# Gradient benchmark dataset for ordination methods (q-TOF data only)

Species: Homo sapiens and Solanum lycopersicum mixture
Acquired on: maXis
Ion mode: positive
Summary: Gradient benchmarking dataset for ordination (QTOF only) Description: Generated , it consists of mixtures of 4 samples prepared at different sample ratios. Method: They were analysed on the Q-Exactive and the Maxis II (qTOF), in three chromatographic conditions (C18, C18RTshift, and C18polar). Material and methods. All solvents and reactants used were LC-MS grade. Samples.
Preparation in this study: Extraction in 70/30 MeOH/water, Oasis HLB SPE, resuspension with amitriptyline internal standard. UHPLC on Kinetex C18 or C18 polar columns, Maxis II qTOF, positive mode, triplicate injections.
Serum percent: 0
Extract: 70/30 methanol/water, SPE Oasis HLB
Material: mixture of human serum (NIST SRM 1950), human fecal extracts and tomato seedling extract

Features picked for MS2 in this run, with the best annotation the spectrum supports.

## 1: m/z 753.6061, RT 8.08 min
- [149.1319,15%] (C11H17+)
- [163.1482,11%] (C12H19+)
- [177.1636,10%] (C13H21+)
- [195.1371,14%] (C12H19O2+)
- [249.1835,10%]
- [263.2011,10%] (C17H27O2+)
- [323.2719,13%] (C24H35+)
- [341.2841,19%] (C24H37O+)
- [359.2951,100%] (C24H39O2+)
- [360.2990,28%]
Call: Composition C48H81O6+; not identified further. Likely class: Steroids and steroid derivatives. Estimated probability 1.00.

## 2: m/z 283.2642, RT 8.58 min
- [93.0699,69%] (C7H9+)
- [95.0856,70%] (C7H11+)
- [97.0652,48%] (C6H9O+)
- [97.1013,36%] (C7H13+)
- [107.0856,100%] (C8H11+)
- [109.1015,50%] (C8H13+)
- [111.0809,37%] (C7H11O+)
- [121.1011,79%] (C9H13+)
- [135.1164,74%] (C10H15+)
- [149.1318,46%] (C11H17+)
Call: Composition C18H35O2+; not identified further. Likely class: Fatty Acyls. Estimated probability 1.00.

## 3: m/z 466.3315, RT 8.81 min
- [155.0110,6%] (C3H8O5P+)
- [165.0907,12%] (C10H13O2+)
- [294.3163,100%] (C20H40N+)
- [295.3204,15%]
- [312.3278,23%]
- [313.3326,6%]
- [392.3053,5%]
- [448.3023,4%]
- [463.2651,4%]
- [466.3327,6%] (precursor)
Call: C23H49NO6P+; most likely C23H48NO6P as [M+H]+. No structure assigned. Likely class: Glycerophospholipids. Estimated probability 0.93.
Chance of each structure for C23H48NO6P [M+H]+: CCCCCCCCC=CCCCCCCCCNCCOP(=O)(O)OCC(O)CO (in silico): 0.09; none of these: 0.91

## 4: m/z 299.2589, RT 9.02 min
- [81.0704,41%] (C6H9+)
- [91.0555,26%]
- [95.0864,100%] (C7H11+)
- [105.0691,32%] (C8H9+)
- [107.0859,53%] (C8H11+)
- [109.1015,86%] (C8H13+)
- [119.0872,22%]
- [123.1175,92%] (C9H15+)
- [141.1268,50%] (C9H17O+)
- [161.1324,29%] (C12H17+)
Call: C18H35O3+; most likely C18H34O3 as [M+H]+. No structure assigned. Likely class: Fatty Acyls. Estimated probability 0.95.
Chance of each structure for C18H34O3 [M+H]+: 10-Oxooctadecanoic acid, CCCCCCCCC(=O)CCCCCCCCC(=O)O: 0.60; none of these: 0.40

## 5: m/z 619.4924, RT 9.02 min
- [321.2396,100%] (C18H34NaO3+)
- [322.2432,21%]
- [323.2470,2%]
- [477.9902,3%]
- [540.0063,8%]
- [558.0182,3%]
Call: Composition C36H68NaO6+; not identified further. Estimated probability 0.90.

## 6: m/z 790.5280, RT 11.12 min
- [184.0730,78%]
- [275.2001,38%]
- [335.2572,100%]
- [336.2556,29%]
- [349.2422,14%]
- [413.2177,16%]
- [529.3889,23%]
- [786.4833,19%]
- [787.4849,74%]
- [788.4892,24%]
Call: No confident match or formula.

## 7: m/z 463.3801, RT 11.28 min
- [149.0951,23%]
- [163.1118,10%] (C11H15O+)
- [165.0916,100%] (C10H13O2+)
- [166.0935,10%]
- [177.0904,14%] (C11H13O2+)
- [191.1077,11%]
- [203.1064,10%] (C13H15O2+)
- [205.1222,25%] (C13H17O2+)
- [219.1385,8%] (C14H19O2+)
- [427.3559,10%] (C29H47O2+)
Call: C29H51O4+; most likely C29H50O4 as [M+H]+. No structure assigned. Likely class: Prenol lipids. Estimated probability 0.97.
Chance of each structure for C29H50O4 [M+H]+: Cc1c(C)c2c(c(C)c1O)CCC(C)(CCCC(C)CCCC(C)(O)CCCC(C)(C)O)O2: 0.22; Cc1c(C)c2c(c(C)c1O)CCC(C)(CCCC(C)CC(O)CC(C)CCCC(C)(C)O)O2: 0.05; CC1=C(C)C(=O)C(CCC(C)(O)CCCC(C)CCCC(C)CCCC(C)CO)=C(C)C1=O: 0.04; none of these: 0.69

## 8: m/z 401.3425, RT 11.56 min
- [109.0646,6%] (C7H9O+)
- [121.0655,3%]
- [137.0593,100%] (C8H9O2+)
- [138.0630,10%]
- [149.0966,4%]
- [151.0758,3%]
- [163.0748,13%] (C10H11O2+)
- [177.0906,36%] (C11H13O2+)
- [178.0948,4%]
- [191.1062,12%] (C12H15O2+)
Call: Composition C27H45O2+; not identified further. Likely class: Prenol lipids. Estimated probability 0.99.
